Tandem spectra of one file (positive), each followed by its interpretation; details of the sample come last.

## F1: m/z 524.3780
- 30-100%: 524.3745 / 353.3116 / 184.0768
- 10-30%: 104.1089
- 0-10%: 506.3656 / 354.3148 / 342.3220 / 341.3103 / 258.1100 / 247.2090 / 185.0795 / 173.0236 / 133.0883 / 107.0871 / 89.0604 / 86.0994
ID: Ion formula C26H55NO7P+; adduct and structure open. Likely class: Glycerophospholipids. Confidence 1.00. RT = 7.7 min.
Peaks:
104.1089 = C5H14NO+
184.0768 = C12H10NO+
258.1100 = C8H21NO6P+
506.3656 = C26H53NO6P+ (loss of H2O)
524.3745 = C26H55NO7P+ precursor

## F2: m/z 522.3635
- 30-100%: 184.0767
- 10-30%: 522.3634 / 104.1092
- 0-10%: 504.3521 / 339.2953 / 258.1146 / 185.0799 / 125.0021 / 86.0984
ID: Ion formula C26H53NO7P+; adduct and structure open. Likely class: Glycerophospholipids. Confidence 1.00. RT = 7.1 min.
Peaks:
104.1092 = C5H14NO+
125.0021 = C2H6O4P+
184.0767 = C12H10NO+
504.3521 = C26H51NO6P+ (loss of H2O)
522.3634 = C26H53NO7P+ precursor

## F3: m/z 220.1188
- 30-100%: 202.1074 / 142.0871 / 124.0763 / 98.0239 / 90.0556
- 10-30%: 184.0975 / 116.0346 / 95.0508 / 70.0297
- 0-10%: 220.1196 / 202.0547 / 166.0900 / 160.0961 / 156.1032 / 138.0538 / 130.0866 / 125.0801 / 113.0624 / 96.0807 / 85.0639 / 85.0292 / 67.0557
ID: Formula C9H17NO5, ion [M+H]+. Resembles pantothenic acid (CC(C)(CO)C(O)C(=O)NCCC(=O)O) but not peak for peak; possibly an isomer. RT = 0.5 min.
Peaks:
67.0557 = C5H7+ (loss of C4H11NO5)
70.0297 = C3H4NO+ (loss of C6H14O4)
85.0639 = C5H9O+ (loss of C4H9NO4)
90.0556 = C3H8NO2+ (loss of C6H10O3)
95.0508 = C6H7O+ (loss of C3H11NO4)
96.0807 = C6H10N+ (loss of C3H8O5)
98.0239 = C4H4NO2+ (loss of C5H14O3)
116.0346 = C4H6NO3+ (loss of C5H12O2)
124.0763 = C7H10NO+ (loss of C2H8O4)
142.0871 = C7H12NO2+ (loss of C2H6O3)
156.1032 = C8H14NO2+ (loss of CH2O2 + H2O)
160.0961 = C7H14NO3+ (loss of C2H4O2)
184.0975 = C9H14NO3+ (loss of 2 H2O)
202.1074 = C9H16NO4+ (loss of H2O)
220.1196 = C9H18NO5+ precursor

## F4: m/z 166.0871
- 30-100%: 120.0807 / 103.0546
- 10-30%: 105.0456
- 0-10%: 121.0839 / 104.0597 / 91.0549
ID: Phenylalanine, C9H11NO2, [M+H]+, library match (level 2). SMILES NC(Cc1ccccc1)C(=O)O. (Carboxylic acids and derivatives). RT = 0.5 min.
Peaks:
91.0549 = C7H7+ benzyl/tropylium
103.0546 = C8H7+ (loss of CH5NO2)
120.0807 = C8H10N+ phenylalanine immonium

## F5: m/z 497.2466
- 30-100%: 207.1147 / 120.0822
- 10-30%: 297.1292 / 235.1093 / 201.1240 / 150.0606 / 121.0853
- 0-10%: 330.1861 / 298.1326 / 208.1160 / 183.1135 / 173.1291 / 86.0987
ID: Ion C23H37N4O6S+, likely [M+H]+ of C23H36N4O6S; structure open. Likely class: Polypeptides. Confidence 1.00. RT = 4.1 min.
Structure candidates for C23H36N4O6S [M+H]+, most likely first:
CSCCC(NC(=O)C(Cc1ccccc1)NC(=O)C(CO)NC(=O)C(N)CC(C)C)C(=O)O (in silico) 0.17
CCC(C)C(N)C(=O)NC(CO)C(=O)NC(Cc1ccccc1)C(=O)NC(CCSC)C(=O)O (in silico) 0.06
other 0.77
Peaks:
86.0987 = C5H12N+
120.0822 = C8H10N+
150.0606 = C5H12NO2S+
173.1291 = C8H17N2O2+
183.1135 = C9H15N2O2+
201.1240 = C9H17N2O3+
207.1147 = C11H15N2O2+
235.1093 = C12H15N2O3+
297.1292 = C14H21N2O3S+

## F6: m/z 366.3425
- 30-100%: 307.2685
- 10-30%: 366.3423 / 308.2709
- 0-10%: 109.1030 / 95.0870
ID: Ion C23H44NO2+, likely [M]+ of C23H44NO2; structure open. Confidence 0.91. RT = 7.4 min.
Peaks:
95.0870 = C7H11+
109.1030 = C8H13+
307.2685 = C20H35O2+ (loss of C3H9N)
366.3423 = C23H44NO2+ precursor

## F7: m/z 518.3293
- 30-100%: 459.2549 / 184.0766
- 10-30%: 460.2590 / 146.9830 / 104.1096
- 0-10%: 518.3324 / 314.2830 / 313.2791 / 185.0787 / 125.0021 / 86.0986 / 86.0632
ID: Ion formula C24H50NNaO7P+; adduct and structure open. Confidence 0.97. RT = 7.0 min.
Peaks:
86.0986 = C5H12N+
146.9830 = C2H5NaO4P+
459.2549 = C21H41NaO7P+ (loss of C3H9N)

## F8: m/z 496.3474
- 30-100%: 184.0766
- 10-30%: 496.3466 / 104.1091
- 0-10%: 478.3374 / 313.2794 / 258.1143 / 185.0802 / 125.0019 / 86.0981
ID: Ion formula C24H51NO7P+; adduct and structure open. Likely class: Glycerophospholipids. Confidence 0.99. RT = 7.0 min.
Peaks:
86.0981 = C5H12N+
104.1091 = C5H14NO+
125.0019 = C2H6O4P+
184.0766 = C12H10NO+
496.3466 = C24H51NO7P+ precursor

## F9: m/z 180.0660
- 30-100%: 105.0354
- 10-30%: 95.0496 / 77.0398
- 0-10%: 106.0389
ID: Ion formula C9H10NO3+; adduct and structure open. Likely class: Benzene and substituted derivatives. Confidence 1.00. RT = 1.5 min.
Peaks:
77.0398 = C6H5+ (loss of C3H5NO3)
95.0496 = C6H7O+ (loss of C3H3NO2)
105.0354 = C7H5O+ (loss of C2H5NO2)

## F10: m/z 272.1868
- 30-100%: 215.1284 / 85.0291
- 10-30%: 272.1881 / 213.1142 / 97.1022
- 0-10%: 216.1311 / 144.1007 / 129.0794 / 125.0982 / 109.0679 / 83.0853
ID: acylcarnitine; CAR 7:1; C14H25NO4; [M+H]+. RT = 3.5 min.
Peaks:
83.0853 = C6H11+ (loss of C8H15NO4)
85.0291 = C4H5O2+ (loss of C10H21NO2)
97.1022 = C7H13+ (loss of C7H13NO4)
125.0982 = C8H13O+ (loss of C6H13NO3)
213.1142 = C11H17O4+ (loss of C3H9N)
215.1284 = C11H19O4+ (loss of C3H7N)
272.1881 = C14H26NO4+ precursor

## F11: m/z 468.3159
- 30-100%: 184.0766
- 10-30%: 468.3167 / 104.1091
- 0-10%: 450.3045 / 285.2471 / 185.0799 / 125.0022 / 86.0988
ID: Ion formula C22H47NO7P+; adduct and structure open. Likely class: Glycerophospholipids. Confidence 0.91. RT = 6.4 min.
Peaks:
86.0988 = C5H12N+
104.1091 = C5H14NO+
125.0022 = C2H6O4P+
450.3045 = C22H45NO6P+ (loss of H2O)
468.3167 = C22H47NO7P+ precursor

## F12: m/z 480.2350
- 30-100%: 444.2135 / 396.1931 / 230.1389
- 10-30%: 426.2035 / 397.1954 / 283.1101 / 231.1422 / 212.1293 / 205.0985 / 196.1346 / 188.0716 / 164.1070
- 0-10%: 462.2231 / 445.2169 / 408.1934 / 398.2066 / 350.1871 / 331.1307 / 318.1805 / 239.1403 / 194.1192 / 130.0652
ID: Ion C23H34N3O8+, likely [M+H]+ of C23H33N3O8; structure open. Likely class: Carboxylic acids and derivatives. Confidence 0.94. RT = 3.5 min.
Structure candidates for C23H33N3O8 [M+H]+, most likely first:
CC(C)CC(NCC(=O)C(O)C(O)C(O)CO)C(=O)NC(Cc1c[nH]c2ccccc12)C(=O)O (in silico) 0.15
CCC(C)C(NCC(=O)C(O)C(O)C(O)CO)C(=O)NC(Cc1c[nH]c2ccccc12)C(=O)O (in silico) 0.04
other 0.81
Peaks:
130.0652 = C9H8N+
164.1070 = C10H14NO+
188.0716 = C11H10NO2+
194.1192 = C11H16NO2+
196.1346 = C11H18NO2+
205.0985 = C11H13N2O2+
212.1293 = C11H18NO3+
230.1389 = C11H20NO4+
239.1403 = C12H19N2O3+
331.1307 = C17H19N2O5+ (loss of C6H15NO3)
396.1931 = C22H26N3O4+ (loss of CH8O4)
408.1934 = C23H26N3O4+ (loss of H8O4)
426.2035 = C23H28N3O5+ (loss of 3 H2O)
444.2135 = C23H30N3O6+ (loss of 2 H2O)
462.2231 = C23H32N3O7+ (loss of H2O)

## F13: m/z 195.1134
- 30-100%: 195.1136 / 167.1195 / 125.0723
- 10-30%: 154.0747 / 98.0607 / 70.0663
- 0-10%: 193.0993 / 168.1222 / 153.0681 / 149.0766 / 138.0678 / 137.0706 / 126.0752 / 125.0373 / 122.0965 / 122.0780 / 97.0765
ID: Ion C10H15N2O2+, likely [M+H]+ of C10H14N2O2; structure open. Likely class: Carboxylic acids and derivatives. Confidence 0.97. RT = 0.4 min.
Structure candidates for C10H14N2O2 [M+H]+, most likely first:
O=C1C2CCCN2C(=O)C2CCCN12 0.28
C=CCC1NC(=O)C2CCCN2C1=O 0.18
other 0.54
Peaks:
70.0663 = C4H8N+ (loss of C6H7NO2)
97.0765 = C5H9N2+ (loss of C5H6O2)
98.0607 = C5H8NO+ (loss of C5H7NO)
122.0965 = C8H12N+ (loss of C2H3NO2)
125.0723 = C6H9N2O+ (loss of C4H6O)
137.0706 = C7H9N2O+ (loss of C3H6O)
153.0681 = C7H9N2O2+ (loss of C3H6)
167.1195 = C9H15N2O+ (loss of CO)
195.1136 = C10H15N2O2+ precursor

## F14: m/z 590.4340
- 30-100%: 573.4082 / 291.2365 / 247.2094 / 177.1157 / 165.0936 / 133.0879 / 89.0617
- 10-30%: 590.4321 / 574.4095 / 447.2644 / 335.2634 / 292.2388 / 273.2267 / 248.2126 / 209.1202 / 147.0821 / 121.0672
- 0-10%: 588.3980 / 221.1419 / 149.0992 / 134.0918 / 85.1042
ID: Ion formula C31H60NO9+; adduct and structure open. Likely class: Benzene and substituted derivatives. Confidence 1.00. RT = 7.6 min.
Peaks:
121.0672 = C8H9O+
147.0821 = C10H11O+
165.0936 = C10H13O2+
209.1202 = C12H17O3+
247.2094 = C17H27O+
291.2365 = C19H31O2+
447.2644 = C22H39O9+ (loss of C9H21N)
573.4082 = C31H57O9+ (loss of NH3)
590.4321 = C31H60NO9+ precursor

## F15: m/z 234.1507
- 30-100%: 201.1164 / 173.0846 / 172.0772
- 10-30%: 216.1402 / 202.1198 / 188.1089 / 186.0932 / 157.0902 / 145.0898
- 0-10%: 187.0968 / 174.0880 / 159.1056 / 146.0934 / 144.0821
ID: Ion formula C14H20NO2+; adduct and structure open. Likely class: Indoles and derivatives. Confidence 1.00. RT = 4.0 min.
Peaks:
144.0821 = C10H10N+ (loss of C4H10O2)
172.0772 = C11H10NO+ (loss of C3H10O)
186.0932 = C12H12NO+ (loss of C2H8O)
188.1089 = C12H14NO+ (loss of C2H6O)
216.1402 = C14H18NO+ (loss of H2O)

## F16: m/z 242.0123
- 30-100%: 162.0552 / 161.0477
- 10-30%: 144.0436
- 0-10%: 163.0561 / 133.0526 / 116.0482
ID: Ion C9H8NO5S+, likely [M+H]+ of C9H7NO5S; structure open. Confidence 0.98. RT = 1.8 min.
Structure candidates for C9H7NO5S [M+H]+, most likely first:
(2-oxo-1H-quinolin-8-yl) hydrogen sulfate, O=c1ccc2cccc(OS(=O)(=O)O)c2[nH]1 0.24
(8-hydroxyquinolin-5-yl) hydrogen sulfate, O=S(=O)(O)Oc1ccc(O)c2ncccc12 0.10
2,8-Quinolinediol 2-sulfate, O=S(=O)(O)Oc1ccc2cccc(O)c2n1 0.03
other 0.63
Peaks:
144.0436 = C9H6NO+ (loss of H2O4S)
162.0552 = C9H8NO2+ (loss of SO3)

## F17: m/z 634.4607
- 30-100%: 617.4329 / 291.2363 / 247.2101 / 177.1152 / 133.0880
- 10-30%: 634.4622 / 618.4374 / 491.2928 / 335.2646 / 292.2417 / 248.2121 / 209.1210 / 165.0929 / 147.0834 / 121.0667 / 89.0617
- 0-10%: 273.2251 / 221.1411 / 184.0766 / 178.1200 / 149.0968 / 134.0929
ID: Ion formula C33H64NO10+; adduct and structure open. Likely class: Phenol ethers. Confidence 1.00. RT = 7.6 min.
Peaks:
89.0617 = C4H9O2+
121.0667 = C8H9O+
133.0880 = C6H13O3+
149.0968 = C10H13O+
165.0929 = C10H13O2+
184.0766 = C12H10NO+
221.1411 = C10H21O5+
273.2251 = C19H29O+
291.2363 = C19H31O2+
491.2928 = C24H43O10+ (loss of C9H21N)
617.4329 = C33H61O10+ (loss of NH3)
634.4622 = C33H64NO10+ precursor

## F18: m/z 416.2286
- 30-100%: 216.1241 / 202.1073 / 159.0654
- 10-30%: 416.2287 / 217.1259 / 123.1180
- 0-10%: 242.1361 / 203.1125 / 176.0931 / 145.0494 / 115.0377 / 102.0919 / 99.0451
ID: Ion C20H34NO8+, likely [M+H]+ of C20H33NO8; structure open. Confidence 0.98. RT = 3.4 min.
Structure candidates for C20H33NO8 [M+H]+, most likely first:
COC(=O)CCC(=O)OCCN1C(C)(C)CC(OC(=O)CCC(=O)O)CC1(C)C (in silico) 0.17
other 0.83
Peaks:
102.0919 = C5H12NO+
115.0377 = C5H7O3+
123.1180 = C9H15+
145.0494 = C6H9O4+
159.0654 = C7H11O4+
176.0931 = C7H14NO4+
202.1073 = C9H16NO4+
216.1241 = C10H18NO4+
416.2287 = C20H34NO8+ precursor

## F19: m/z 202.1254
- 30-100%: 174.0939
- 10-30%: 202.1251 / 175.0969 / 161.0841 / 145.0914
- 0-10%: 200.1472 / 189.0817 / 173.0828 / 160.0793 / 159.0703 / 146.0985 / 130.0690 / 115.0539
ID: Ion C13H16NO+, likely [M+H]+ of C13H15NO; structure open. Confidence 0.90. RT = 4.5 min.
Structure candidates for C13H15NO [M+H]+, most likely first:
6-ethoxy-2,4-dimethylquinoline, CCOc1ccc2nc(C)cc(C)c2c1 0.39
other 0.61
Peaks:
146.0985 = C10H12N+ (loss of C3H4O)
174.0939 = C11H12NO+ (loss of C2H4)
202.1251 = C13H16NO+ precursor

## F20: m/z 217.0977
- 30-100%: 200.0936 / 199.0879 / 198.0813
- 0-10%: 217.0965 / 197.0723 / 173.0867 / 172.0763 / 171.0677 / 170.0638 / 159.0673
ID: Ion C12H13N2O2+, likely [M+H]+ of C12H12N2O2; structure open. Confidence 0.88. RT = 2.9 min.
Structure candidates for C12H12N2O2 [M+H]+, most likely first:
2-[(E)-hydroxyiminomethyl]-5,7-dimethylquinolin-8-ol, Cc1cc(C)c2ccc(C=NO)nc2c1O 0.12
ON=C1CCc2cc3c(cc21)C(=NO)CC3 0.05
3-hydroxyimino-4-methyl-1,2-dihydrocyclopenta[b]indol-7-ol, Cn1c2c(c3cc(O)ccc31)CCC2=NO 0.03
other 0.80
Peaks:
172.0763 = C11H10NO+ (loss of CH3NO)
199.0879 = C12H11N2O+ (loss of H2O)
217.0965 = C12H13N2O2+ precursor

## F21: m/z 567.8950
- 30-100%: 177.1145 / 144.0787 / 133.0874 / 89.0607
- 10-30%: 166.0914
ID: No confident match or formula. RT = 8.3 min

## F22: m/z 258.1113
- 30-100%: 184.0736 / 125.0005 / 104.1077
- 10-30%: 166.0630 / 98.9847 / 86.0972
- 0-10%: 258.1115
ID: Putatively Glycero-3-phosphocholine (C8H20NO6P, [M+H]+): C[N+](C)(C)CCOP(=O)([O-])OCC(O)CO. Class: Glycerophospholipids. RT = 0.3 min.
Peaks:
86.0972 = C5H12N+ (loss of C3H9O6P)
98.9847 = H4O4P+ (loss of C8H17NO2)
104.1077 = C5H14NO+ choline
125.0005 = C2H6O4P+ (loss of C6H15NO2)
166.0630 = C5H13NO3P+ (*P(=O)([O-])OCC[N+](C)(C)C)
184.0736 = C5H15NO4P+ phosphocholine head group
258.1115 = C8H21NO6P+ precursor

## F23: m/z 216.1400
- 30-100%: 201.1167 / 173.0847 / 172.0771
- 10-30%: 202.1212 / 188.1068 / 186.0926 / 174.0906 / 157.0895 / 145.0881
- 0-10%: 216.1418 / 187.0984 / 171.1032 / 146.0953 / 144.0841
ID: Ion formula C14H18NO+; adduct and structure open. Confidence 0.98. RT = 4.0 min.
Peaks:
172.0771 = C11H10NO+ (loss of C3H8)
186.0926 = C12H12NO+ (loss of C2H6)
188.1068 = C12H14NO+ (loss of C2H4)
216.1418 = C14H18NO+ precursor

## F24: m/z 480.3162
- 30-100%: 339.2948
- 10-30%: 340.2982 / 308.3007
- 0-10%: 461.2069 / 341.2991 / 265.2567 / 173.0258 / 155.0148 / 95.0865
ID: Ion formula C23H47NO7P+; adduct and structure open. Likely class: Glycerophospholipids. Confidence 1.00. RT = 7.2 min.
Peaks:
265.2567 = C18H33O+
339.2948 = C21H39O3+ (loss of C2H8NO4P)

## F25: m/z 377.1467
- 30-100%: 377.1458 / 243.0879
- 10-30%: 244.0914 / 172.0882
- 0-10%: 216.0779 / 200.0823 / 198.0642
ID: [M+H]+, C17H20N4O6, Cc1cc2nc3c(=O)[nH]c(=O)nc-3n(CC(O)C(O)C(O)CO)c2cc1C, Riboflavin [level 2]. Class: Organoheterocyclic compounds / Pteridines and derivatives. RT = 3.3 min.
Peaks:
172.0882 = C10H10N3+
200.0823 = C11H10N3O+ (loss of C6H11NO5)
377.1458 = C17H21N4O6+ precursor

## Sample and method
Source given for the study: food metagenome
Mass spectrometer: maXis
Method: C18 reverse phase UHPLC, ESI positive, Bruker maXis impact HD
Setting: solid material, frozen
Extract: ethanol-water (19:1)
Material: Infant_formula_NFS
Project: GFOP - Food - Beverage - Data set 1
